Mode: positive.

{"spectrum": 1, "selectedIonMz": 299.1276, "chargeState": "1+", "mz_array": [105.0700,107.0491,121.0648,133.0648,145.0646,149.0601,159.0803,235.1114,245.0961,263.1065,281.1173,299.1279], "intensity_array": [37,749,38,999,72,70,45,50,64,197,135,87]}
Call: [M+H]+, C18H18O4, c1ccc(CC2COC(=O)C2Cc2cccc(O)c2)cc1O, Enterolactone [level 2]. It comes off at 4.3 min.
Peaks: 105.0700 C8H9+ | 107.0491 C7H7O+ (piece *Cc1cccc(O)c1) | 121.0648 C8H9O+ | 133.0648 C9H9O+ | 145.0646 C10H9O+ | 149.0601 C9H9O2+ | 159.0803 C11H11O+ | 235.1114 C17H15O+ (loss of CH2O2 + H2O) | 245.0961 C18H13O+ (loss of 3 H2O) | 263.1065 C18H15O2+ (loss of 2 H2O) | 281.1173 C18H17O3+ (loss of H2O) | 299.1279 C18H19O4+ precursor

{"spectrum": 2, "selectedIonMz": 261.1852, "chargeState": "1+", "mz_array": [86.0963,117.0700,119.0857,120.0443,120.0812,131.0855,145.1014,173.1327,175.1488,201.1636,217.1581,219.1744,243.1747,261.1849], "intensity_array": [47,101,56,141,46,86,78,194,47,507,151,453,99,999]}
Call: Ion formula C17H25O2+; adduct and structure open. Estimated probability 0.98. It comes off at 4.1 min.
Peaks: 117.0700 C9H9+ | 119.0857 C9H11+ | 131.0855 C10H11+ | 145.1014 C11H13+ | 173.1327 C13H17+ (loss of C4H8O2) | 175.1488 C13H19+ (loss of C4H6O2) | 201.1636 C15H21+ (loss of C2H4O2) | 217.1581 C15H21O+ (loss of C2H4O) | 219.1744 C15H23O+ (loss of C2H2O) | 243.1747 C17H23O+ (loss of H2O) | 261.1849 C17H25O2+ precursor

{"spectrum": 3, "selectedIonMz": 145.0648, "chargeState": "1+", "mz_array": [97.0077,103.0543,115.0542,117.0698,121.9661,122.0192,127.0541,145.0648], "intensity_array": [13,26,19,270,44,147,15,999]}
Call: Ion formula C10H9O+; adduct and structure open. Estimated probability 1.00. It comes off at 4.3 min.
Peaks: 103.0543 C8H7+ (loss of C2H2O) | 115.0542 C9H7+ (loss of CH2O) | 117.0698 C9H9+ (loss of CO) | 127.0541 C10H7+ (loss of H2O) | 145.0648 C10H9O+ precursor

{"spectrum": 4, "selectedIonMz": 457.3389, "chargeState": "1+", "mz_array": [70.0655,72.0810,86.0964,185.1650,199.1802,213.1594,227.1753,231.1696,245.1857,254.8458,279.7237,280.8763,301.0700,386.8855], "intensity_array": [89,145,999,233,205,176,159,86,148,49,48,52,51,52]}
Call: C23H45N4O5+; most likely C23H44N4O5 as [M+H]+. No structure assigned. Estimated probability 0.97. It comes off at 3.4 min.
Peaks: 70.0655 C4H8N+ | 72.0810 C4H10N+ | 86.0964 C5H12N+ | 185.1650 C10H21N2O+ | 199.1802 C11H23N2O+ | 213.1594 C11H21N2O2+ | 227.1753 C12H23N2O2+ | 231.1696 C11H23N2O3+ | 245.1857 C12H25N2O3+

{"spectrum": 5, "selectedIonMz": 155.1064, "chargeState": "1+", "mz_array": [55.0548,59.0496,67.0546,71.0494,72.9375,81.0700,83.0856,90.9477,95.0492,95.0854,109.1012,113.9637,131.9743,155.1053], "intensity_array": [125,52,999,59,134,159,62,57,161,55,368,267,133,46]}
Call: C9H15O2+; most likely C9H14O2 as [M+H]+. No structure assigned. Estimated probability 0.91. It comes off at 4.4 min.
Peaks: 55.0548 C4H7+ | 59.0496 C3H7O+ (loss of C6H8O) | 67.0546 C5H7+ (loss of C4H8O2) | 71.0494 C4H7O+ (loss of C5H8O) | 81.0700 C6H9+ (loss of C3H6O2) | 83.0856 C6H11+ (loss of C3H4O2) | 95.0492 C6H7O+ (loss of C3H8O) | 95.0854 C7H11+ (loss of C2H4O2) | 109.1012 C8H13+ (loss of CH2O2) | 155.1053 C9H15O2+ precursor

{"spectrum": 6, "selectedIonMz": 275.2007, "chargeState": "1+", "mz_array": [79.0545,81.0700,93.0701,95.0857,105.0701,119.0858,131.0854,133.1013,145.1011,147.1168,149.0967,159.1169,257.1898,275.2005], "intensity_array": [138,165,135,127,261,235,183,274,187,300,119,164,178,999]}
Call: Ion formula C18H27O2+; adduct and structure open. Likely class: Fatty Acyls. Estimated probability 1.00. It comes off at 4.2 min.
Peaks: 79.0545 C6H7+ | 81.0700 C6H9+ | 93.0701 C7H9+ | 95.0857 C7H11+ | 105.0701 C8H9+ | 119.0858 C9H11+ | 131.0854 C10H11+ | 133.1013 C10H13+ | 145.1011 C11H13+ | 147.1168 C11H15+ | 149.0967 C10H13O+ | 159.1169 C12H15+ | 257.1898 C18H25O+ (loss of H2O) | 275.2005 C18H27O2+ precursor

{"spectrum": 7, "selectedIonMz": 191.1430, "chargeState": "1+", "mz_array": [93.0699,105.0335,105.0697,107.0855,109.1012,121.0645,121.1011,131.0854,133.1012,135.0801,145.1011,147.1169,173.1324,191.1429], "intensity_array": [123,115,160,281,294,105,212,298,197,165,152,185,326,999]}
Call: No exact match. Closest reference: b-Caryophyllene oxide, C=C1CCC2OC2(C)CCC2C1CC2(C)C ([M+H]+ 221.1900), shifted by -30.0470 (-C2H6). That gives C13H18O ([M+H]+). The formula is firmer than the structure. It comes off at 3.8 min.
Peaks: 93.0699 C7H9+ (loss of C6H10O) | 105.0697 C8H9+ (loss of C5H10O) | 107.0855 C8H11+ (loss of C5H8O) | 109.1012 C8H13+ (loss of C5H6O) | 121.0645 C8H9O+ (loss of C5H10) | 121.1011 C9H13+ (loss of C4H6O) | 131.0854 C10H11+ (loss of C3H8O) | 133.1012 C10H13+ (loss of C3H6O) | 135.0801 C9H11O+ (loss of C4H8) | 145.1011 C11H13+ (loss of C2H6O) | 147.1169 C11H15+ (loss of C2H4O) | 173.1324 C13H17+ (loss of H2O) | 191.1429 C13H19O+ precursor

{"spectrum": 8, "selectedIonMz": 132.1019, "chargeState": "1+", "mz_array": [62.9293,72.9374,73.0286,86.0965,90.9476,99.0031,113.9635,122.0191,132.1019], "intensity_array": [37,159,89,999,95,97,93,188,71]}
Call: C6H14NO2+; most likely C6H13NO2 as [M+H]+. No structure assigned. Likely class: Carboxylic acids and derivatives. Estimated probability 0.96. It comes off at 3.6 min.
Peaks: 73.0286 C3H5O2+ (loss of C3H9N) | 86.0965 C5H12N+ (loss of CH2O2) | 132.1019 C6H14NO2+ precursor
Chance of each structure for C6H13NO2 [M+H]+: Leucine, CC(C)CC(N)C(=O)O: 14% | Isoleucine, CCC(C)C(N)C(=O)O: 12% | Norleucine, CCCCC(N)C(=O)O: 5% | not listed: 69%

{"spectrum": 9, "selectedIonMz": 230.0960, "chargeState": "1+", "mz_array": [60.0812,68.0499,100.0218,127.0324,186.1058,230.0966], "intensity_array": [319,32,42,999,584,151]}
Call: C9H15N3O2S, seen as [M+H]+. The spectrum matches Ergothioneine, C[N+](C)(C)C(Cc1c[nH]c(=S)[nH]1)C(=O)[O-] (MSI level 2). It comes off at 4.3 min.
Peaks: 60.0812 C3H10N+ protonated trimethylamine | 68.0499 C4H6N+ | 100.0218 C4H6NS+ | 127.0324 C5H7N2S+ | 186.1058 C8H16N3S+ (loss of CO2) | 230.0966 C9H16N3O2S+ precursor

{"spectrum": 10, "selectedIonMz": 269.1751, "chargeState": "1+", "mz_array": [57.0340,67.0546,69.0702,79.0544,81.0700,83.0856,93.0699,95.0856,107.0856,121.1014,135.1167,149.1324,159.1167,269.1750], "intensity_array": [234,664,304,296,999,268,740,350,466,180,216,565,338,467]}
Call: Ion formula C15H25O4+; adduct and structure open. Estimated probability 1.00. It comes off at 4.2 min.
Peaks: 57.0340 C3H5O+ | 67.0546 C5H7+ | 69.0702 C5H9+ | 79.0544 C6H7+ | 81.0700 C6H9+ | 83.0856 C6H11+ | 93.0699 C7H9+ | 95.0856 C7H11+ | 107.0856 C8H11+ | 121.1014 C9H13+ | 135.1167 C10H15+ | 149.1324 C11H17+ | 159.1167 C12H15+ | 269.1750 C15H25O4+ precursor

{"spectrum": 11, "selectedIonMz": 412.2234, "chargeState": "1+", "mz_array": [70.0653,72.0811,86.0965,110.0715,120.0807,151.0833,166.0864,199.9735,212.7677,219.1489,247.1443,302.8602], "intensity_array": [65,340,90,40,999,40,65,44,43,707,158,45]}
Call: C23H30N3O4+; most likely C23H29N3O4 as [M+H]+. No structure assigned. Estimated probability 0.99. It comes off at 3.4 min.
Peaks: 70.0653 C4H8N+ | 72.0811 C4H10N+ | 86.0965 C5H12N+ | 110.0715 C5H8N3+ | 120.0807 C8H10N+ | 166.0864 C9H12NO2+ | 219.1489 C13H19N2O+ | 247.1443 C14H19N2O2+
Chance of each structure for C23H29N3O4 [M+H]+: Val-Phe-Phe, CC(C)C(N)C(=O)NC(Cc1ccccc1)C(=O)NC(Cc1ccccc1)C(=O)O: 30% | Phe-Val-Phe, CC(C)C(NC(=O)C(N)Cc1ccccc1)C(=O)NC(Cc1ccccc1)C(=O)O: 4% | not listed: 66%

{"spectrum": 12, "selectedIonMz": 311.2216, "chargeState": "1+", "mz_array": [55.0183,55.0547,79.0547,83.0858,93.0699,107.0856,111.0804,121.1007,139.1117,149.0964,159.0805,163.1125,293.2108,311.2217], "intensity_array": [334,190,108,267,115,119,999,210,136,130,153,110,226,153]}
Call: Ion formula C18H31O4+; adduct and structure open. Estimated probability 0.99. It comes off at 4.2 min.
Peaks: 55.0183 C3H3O+ | 55.0547 C4H7+ | 79.0547 C6H7+ | 83.0858 C6H11+ | 93.0699 C7H9+ | 107.0856 C8H11+ | 111.0804 C7H11O+ | 121.1007 C9H13+ | 139.1117 C9H15O+ | 149.0964 C10H13O+ | 159.0805 C11H11O+ | 163.1125 C11H15O+ | 293.2108 C18H29O3+ (loss of H2O) | 311.2217 C18H31O4+ precursor

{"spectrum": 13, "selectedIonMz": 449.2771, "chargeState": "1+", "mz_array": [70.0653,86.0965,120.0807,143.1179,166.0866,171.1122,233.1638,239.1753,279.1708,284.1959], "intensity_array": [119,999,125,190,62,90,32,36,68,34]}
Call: C23H37N4O5+; most likely C23H36N4O5 as [M+H]+. No structure assigned. Estimated probability 1.00. It comes off at 3.5 min.
Peaks: 70.0653 C4H8N+ | 86.0965 C5H12N+ | 120.0807 C8H10N+ | 143.1179 C7H15N2O+ | 166.0866 C9H12NO2+ | 171.1122 C8H15N2O2+ | 279.1708 C15H23N2O3+

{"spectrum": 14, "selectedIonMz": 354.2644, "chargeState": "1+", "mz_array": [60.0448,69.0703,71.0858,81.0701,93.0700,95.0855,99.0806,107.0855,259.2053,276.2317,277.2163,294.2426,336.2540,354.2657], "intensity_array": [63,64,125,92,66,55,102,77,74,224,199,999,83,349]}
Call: Ion formula C20H36NO4+; adduct and structure open. Estimated probability 1.00. It comes off at 4.2 min.
Peaks: 60.0448 C2H6NO+ | 69.0703 C5H9+ | 71.0858 C5H11+ | 81.0701 C6H9+ | 93.0700 C7H9+ | 95.0855 C7H11+ | 99.0806 C6H11O+ | 107.0855 C8H11+ | 259.2053 C18H27O+ (loss of C2H9NO3) | 276.2317 C18H30NO+ (loss of C2H6O3) | 277.2163 C18H29O2+ (loss of C2H7NO2) | 294.2426 C18H32NO2+ (loss of C2H4O2) | 336.2540 C20H34NO3+ (loss of H2O) | 354.2657 C20H36NO4+ precursor

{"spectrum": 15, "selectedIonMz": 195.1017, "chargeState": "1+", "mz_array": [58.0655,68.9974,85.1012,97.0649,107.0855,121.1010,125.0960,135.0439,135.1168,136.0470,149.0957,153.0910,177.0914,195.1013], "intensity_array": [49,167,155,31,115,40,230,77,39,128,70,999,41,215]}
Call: Ion formula C11H15O3+; adduct and structure open. Estimated probability 1.00. It comes off at 3.4 min.
Peaks: 68.9974 C3HO2+ | 107.0855 C8H11+ (loss of C3H4O3) | 121.1010 C9H13+ (loss of C2H2O3) | 125.0960 C8H13O+ (loss of C3H2O2) | 135.0439 C8H7O2+ (loss of C3H8O) | 149.0957 C10H13O+ (loss of CH2O2) | 153.0910 C9H13O2+ (loss of C2H2O) | 177.0914 C11H13O2+ (loss of H2O) | 195.1013 C11H15O3+ precursor

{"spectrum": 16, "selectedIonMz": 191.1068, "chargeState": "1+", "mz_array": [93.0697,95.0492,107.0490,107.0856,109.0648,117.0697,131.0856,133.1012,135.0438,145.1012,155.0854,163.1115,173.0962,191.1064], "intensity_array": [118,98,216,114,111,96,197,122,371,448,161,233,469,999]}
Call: Ion formula C12H15O2+; adduct and structure open. Estimated probability 1.00. It comes off at 3.4 min.
Peaks: 93.0697 C7H9+ (loss of C5H6O2) | 95.0492 C6H7O+ (loss of C6H8O) | 107.0490 C7H7O+ (loss of C5H8O) | 107.0856 C8H11+ (loss of C4H4O2) | 109.0648 C7H9O+ (loss of C5H6O) | 117.0697 C9H9+ (loss of C3H6O2) | 131.0856 C10H11+ (loss of C2H4O2) | 133.1012 C10H13+ (loss of C2H2O2) | 135.0438 C8H7O2+ (loss of C4H8) | 145.1012 C11H13+ (loss of CH2O2) | 155.0854 C12H11+ (loss of 2 H2O) | 163.1115 C11H15O+ (loss of CO) | 173.0962 C12H13O+ (loss of H2O) | 191.1064 C12H15O2+ precursor
Chance of each structure: CCC=Cc1oc(O)c2c1CCC=C2 as [M+H]+: 9% | O=C1CC2CCC(=O)C2CC=CCCO1 as [M+H-H2O]+: 5% | O=C(O)CCCCCCC1=CC=CC1=O as [M+H-H2O]+ (in silico): 4% | not listed: 82%

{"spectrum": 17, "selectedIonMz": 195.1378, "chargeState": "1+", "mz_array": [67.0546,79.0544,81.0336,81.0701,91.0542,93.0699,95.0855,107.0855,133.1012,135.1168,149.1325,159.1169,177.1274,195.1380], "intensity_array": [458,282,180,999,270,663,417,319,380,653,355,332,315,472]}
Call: Ion formula C12H19O2+; adduct and structure open. Estimated probability 1.00. It comes off at 4.4 min.
Peaks: 67.0546 C5H7+ | 79.0544 C6H7+ | 81.0336 C5H5O+ | 81.0701 C6H9+ | 91.0542 C7H7+ | 93.0699 C7H9+ | 95.0855 C7H11+ | 107.0855 C8H11+ (loss of C4H8O2) | 133.1012 C10H13+ (loss of C2H6O2) | 135.1168 C10H15+ (loss of C2H4O2) | 149.1325 C11H17+ (loss of CH2O2) | 159.1169 C12H15+ (loss of 2 H2O) | 177.1274 C12H17O+ (loss of H2O) | 195.1380 C12H19O2+ precursor

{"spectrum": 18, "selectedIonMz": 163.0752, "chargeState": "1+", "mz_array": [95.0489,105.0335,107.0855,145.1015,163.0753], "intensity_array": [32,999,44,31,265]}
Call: Ion formula C10H11O2+; adduct and structure open. Estimated probability 1.00. It comes off at 4.3 min.
Peaks: 105.0335 C7H5O+ (loss of C3H6O) | 107.0855 C8H11+ (loss of C2O2) | 163.0753 C10H11O2+ precursor
Chance of each structure for C10H10O2 [M+H]+: Allyl benzoate, C=CCOC(=O)c1ccccc1: 38% | Benzoylacetone, CC(=O)CC(=O)c1ccccc1: 10% | cyclopropyl benzoate, O=C(OC1CC1)c1ccccc1: 6% | not listed: 46%

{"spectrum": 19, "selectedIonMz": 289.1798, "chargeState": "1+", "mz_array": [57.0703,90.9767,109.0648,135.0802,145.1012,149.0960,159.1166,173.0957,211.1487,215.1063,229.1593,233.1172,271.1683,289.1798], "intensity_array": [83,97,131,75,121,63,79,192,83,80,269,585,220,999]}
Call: Ion formula C18H25O3+; adduct and structure open. Estimated probability 0.99. It comes off at 3.6 min.
Peaks: 57.0703 C4H9+ | 109.0648 C7H9O+ | 135.0802 C9H11O+ | 145.1012 C11H13+ | 149.0960 C10H13O+ | 159.1166 C12H15+ | 173.0957 C12H13O+ | 211.1487 C16H19+ (loss of C2H6O3) | 215.1063 C14H15O2+ (loss of C4H10O) | 229.1593 C16H21O+ (loss of C2H4O2) | 233.1172 C14H17O3+ (loss of C4H8) | 271.1683 C18H23O2+ (loss of H2O) | 289.1798 C18H25O3+ precursor

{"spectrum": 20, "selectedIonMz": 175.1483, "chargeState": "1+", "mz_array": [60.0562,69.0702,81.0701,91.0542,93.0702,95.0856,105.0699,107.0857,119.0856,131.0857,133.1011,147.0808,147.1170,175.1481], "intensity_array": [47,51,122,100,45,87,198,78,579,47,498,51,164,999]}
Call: Ion formula C13H19+; adduct and structure open. Estimated probability 1.00. It comes off at 4.1 min.
Peaks: 69.0702 C5H9+ | 81.0701 C6H9+ (loss of C7H10) | 91.0542 C7H7+ (loss of C6H12) | 93.0702 C7H9+ (loss of C6H10) | 95.0856 C7H11+ (loss of C6H8) | 105.0699 C8H9+ (loss of C5H10) | 107.0857 C8H11+ (loss of C5H8) | 119.0856 C9H11+ (loss of C4H8) | 131.0857 C10H11+ (loss of C3H8) | 133.1011 C10H13+ (loss of C3H6) | 147.1170 C11H15+ (loss of C2H4) | 175.1481 C13H19+ precursor
Chance of each structure for C13H20O [M+H-H2O]+: 2,5,5-trimethyl-1,3,6,7-tetrahydronaphthalen-2-ol, CC1(O)CC=C2C(=CCCC2(C)C)C1: 12% | CC1=CC2=CC(O)CC(C)(C)C2CC1 (in silico): 3% | not listed: 85%

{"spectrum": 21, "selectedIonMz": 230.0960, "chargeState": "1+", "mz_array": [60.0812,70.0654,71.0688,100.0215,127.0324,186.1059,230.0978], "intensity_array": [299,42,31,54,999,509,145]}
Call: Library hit: Ergothioneine; C9H15N3O2S; [M+H]+; C[N+](C)(C)C(Cc1c[nH]c(=S)[nH]1)C(=O)[O-]. No standard was run, so an isomer is possible. Class: Carboxylic acids and derivatives. It comes off at 3.8 min.
Peaks: 60.0812 C3H10N+ protonated trimethylamine | 127.0324 C5H7N2S+ | 186.1059 C8H16N3S+ (loss of CO2) | 230.0978 C9H16N3O2S+ precursor

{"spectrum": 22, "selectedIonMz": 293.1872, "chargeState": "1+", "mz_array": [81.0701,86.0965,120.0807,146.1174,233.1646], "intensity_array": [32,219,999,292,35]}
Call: C16H25N2O3+; most likely C16H24N2O3 as [M+H]+. No structure assigned. Estimated probability 0.98. It comes off at 3.4 min.
Peaks: 86.0965 C5H12N+ | 120.0807 C8H10N+ | 146.1174 C7H16NO2+
Chance of each structure for C16H24N2O3 [M+H]+: COC(=O)C(CC(C)C)NC(=O)C(N)Cc1ccccc1: 46% | COC(=O)C(Cc1ccccc1)NC(=O)C(N)CC(C)C: 7% | CCC(C)C(NC(=O)C(N)Cc1ccccc1)C(=O)OC (in silico): 3% | not listed: 44%

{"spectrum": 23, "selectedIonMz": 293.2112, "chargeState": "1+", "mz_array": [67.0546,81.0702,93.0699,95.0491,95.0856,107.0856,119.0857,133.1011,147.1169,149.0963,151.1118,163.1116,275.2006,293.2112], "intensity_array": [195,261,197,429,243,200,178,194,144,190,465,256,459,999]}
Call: Ion formula C18H29O3+; adduct and structure open. Estimated probability 1.00. It comes off at 4.4 min.
Peaks: 67.0546 C5H7+ | 81.0702 C6H9+ | 93.0699 C7H9+ | 95.0491 C6H7O+ | 95.0856 C7H11+ | 107.0856 C8H11+ | 119.0857 C9H11+ | 133.1011 C10H13+ | 147.1169 C11H15+ | 149.0963 C10H13O+ | 151.1118 C10H15O+ | 163.1116 C11H15O+ | 275.2006 C18H27O2+ (loss of H2O) | 293.2112 C18H29O3+ precursor

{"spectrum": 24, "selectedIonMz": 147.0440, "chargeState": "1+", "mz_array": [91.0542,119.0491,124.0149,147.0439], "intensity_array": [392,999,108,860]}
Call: Ion formula C9H7O2+; adduct and structure open. Possibly formed in the source. Estimated probability 1.00. It comes off at 3.9 min.
Peaks: 91.0542 C7H7+ (loss of C2O2) | 119.0491 C8H7O+ (loss of CO) | 147.0439 C9H7O2+ precursor

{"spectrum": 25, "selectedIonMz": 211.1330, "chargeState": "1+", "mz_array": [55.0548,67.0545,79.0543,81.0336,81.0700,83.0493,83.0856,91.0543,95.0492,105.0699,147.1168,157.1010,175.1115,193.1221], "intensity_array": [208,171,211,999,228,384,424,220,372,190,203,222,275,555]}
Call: Ion formula C12H19O3+; adduct and structure open. Estimated probability 1.00. It comes off at 3.5 min.
Peaks: 55.0548 C4H7+ | 67.0545 C5H7+ | 79.0543 C6H7+ | 81.0336 C5H5O+ | 81.0700 C6H9+ | 83.0493 C5H7O+ | 83.0856 C6H11+ | 91.0543 C7H7+ | 95.0492 C6H7O+ | 105.0699 C8H9+ | 147.1168 C11H15+ (loss of CH2O2 + H2O) | 157.1010 C12H13+ (loss of 3 H2O) | 175.1115 C12H15O+ (loss of 2 H2O) | 193.1221 C12H17O2+ (loss of H2O)

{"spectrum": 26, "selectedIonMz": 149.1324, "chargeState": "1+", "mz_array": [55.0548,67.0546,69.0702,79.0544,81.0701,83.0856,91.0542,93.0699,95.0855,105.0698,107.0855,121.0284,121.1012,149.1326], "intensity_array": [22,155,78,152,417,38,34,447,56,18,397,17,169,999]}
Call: Ion formula C11H17+; adduct and structure open. Estimated probability 1.00. It comes off at 4.4 min.
Peaks: 55.0548 C4H7+ (loss of C7H10) | 67.0546 C5H7+ (loss of C6H10) | 69.0702 C5H9+ (loss of C6H8) | 79.0544 C6H7+ (loss of C5H10) | 81.0701 C6H9+ (loss of C5H8) | 83.0856 C6H11+ (loss of C5H6) | 91.0542 C7H7+ (loss of C4H10) | 93.0699 C7H9+ (loss of C4H8) | 95.0855 C7H11+ (loss of C4H6) | 105.0698 C8H9+ (loss of C3H8) | 107.0855 C8H11+ (loss of C3H6) | 121.1012 C9H13+ (loss of C2H4) | 149.1326 C11H17+ precursor

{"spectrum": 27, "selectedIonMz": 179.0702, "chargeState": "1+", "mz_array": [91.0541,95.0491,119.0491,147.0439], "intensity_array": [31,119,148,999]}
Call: Ion formula C10H11O3+; adduct and structure open. Likely class: Cinnamic acids and derivatives. Estimated probability 1.00. It comes off at 3.9 min.
Peaks: 95.0491 C6H7O+ (loss of C4H4O2) | 119.0491 C8H7O+ (loss of C2H4O2) | 147.0439 C9H7O2+ (loss of CH4O)

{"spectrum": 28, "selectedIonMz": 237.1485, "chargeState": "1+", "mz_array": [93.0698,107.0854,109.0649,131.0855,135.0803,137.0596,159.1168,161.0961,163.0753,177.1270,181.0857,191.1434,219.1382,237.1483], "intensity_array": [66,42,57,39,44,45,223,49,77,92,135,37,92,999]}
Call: Formula only (level 4): ion C14H21O3+; adduct uncertain. It comes off at 3.9 min.
Peaks: 93.0698 C7H9+ | 107.0854 C8H11+ | 109.0649 C7H9O+ | 131.0855 C10H11+ | 135.0803 C9H11O+ | 137.0596 C8H9O2+ | 159.1168 C12H15+ (loss of C2H6O3) | 161.0961 C11H13O+ (loss of C3H8O2) | 163.0753 C10H11O2+ (loss of C4H10O) | 177.1270 C12H17O+ (loss of C2H4O2) | 181.0857 C10H13O3+ (loss of C4H8) | 191.1434 C13H19O+ (loss of CH2O2) | 219.1382 C14H19O2+ (loss of H2O) | 237.1483 C14H21O3+ precursor

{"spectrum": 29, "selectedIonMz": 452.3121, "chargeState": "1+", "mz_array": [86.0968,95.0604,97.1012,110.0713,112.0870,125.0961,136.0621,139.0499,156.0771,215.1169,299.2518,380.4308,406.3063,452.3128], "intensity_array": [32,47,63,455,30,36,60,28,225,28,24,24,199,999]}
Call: C24H42N3O5+; most likely C24H41N3O5 as [M+H]+. No structure assigned. Likely class: Carboxylic acids and derivatives. Estimated probability 0.91. It comes off at 4.2 min.
Peaks: 86.0968 C5H12N+ | 95.0604 C5H7N2+ | 97.1012 C7H13+ | 110.0713 C5H8N3+ | 112.0870 C5H10N3+ | 125.0961 C8H13O+ | 136.0621 C7H8N2O+• | 139.0499 C6H7N2O2+ | 156.0771 C6H10N3O2+ | 215.1169 C13H15N2O+ | 406.3063 C23H40N3O3+ (loss of CH2O2) | 452.3128 C24H42N3O5+ precursor
Chance of each structure for C24H41N3O5 [M+H]+: O=C(O)CCCCCCCCCCCCCCCCC(=O)NC(Cc1cnc[nH]1)C(=O)O (in silico): 12% | O=C(CCCCCCCC1OC1CCCCCCCCO)NC(Cc1cnc[nH]1)C(=O)O (in silico): 4% | not listed: 84%

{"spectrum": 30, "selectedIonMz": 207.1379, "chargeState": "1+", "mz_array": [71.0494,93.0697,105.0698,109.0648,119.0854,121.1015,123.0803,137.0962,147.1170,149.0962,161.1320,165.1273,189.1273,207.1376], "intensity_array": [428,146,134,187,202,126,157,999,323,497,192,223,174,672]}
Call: Ion formula C13H19O2+; adduct and structure open. Estimated probability 0.99. It comes off at 3.8 min.
Peaks: 71.0494 C4H7O+ | 93.0697 C7H9+ | 105.0698 C8H9+ | 109.0648 C7H9O+ (loss of C6H10O) | 119.0854 C9H11+ (loss of C4H8O2) | 121.1015 C9H13+ (loss of C4H6O2) | 123.0803 C8H11O+ (loss of C5H8O) | 137.0962 C9H13O+ (loss of C4H6O) | 147.1170 C11H15+ (loss of C2H4O2) | 149.0962 C10H13O+ (loss of C3H6O) | 161.1320 C12H17+ (loss of CH2O2) | 165.1273 C11H17O+ (loss of C2H2O) | 189.1273 C13H17O+ (loss of H2O) | 207.1376 C13H19O2+ precursor

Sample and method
Source given for the study: environmental samples
Instrument: Q Exactive
Method: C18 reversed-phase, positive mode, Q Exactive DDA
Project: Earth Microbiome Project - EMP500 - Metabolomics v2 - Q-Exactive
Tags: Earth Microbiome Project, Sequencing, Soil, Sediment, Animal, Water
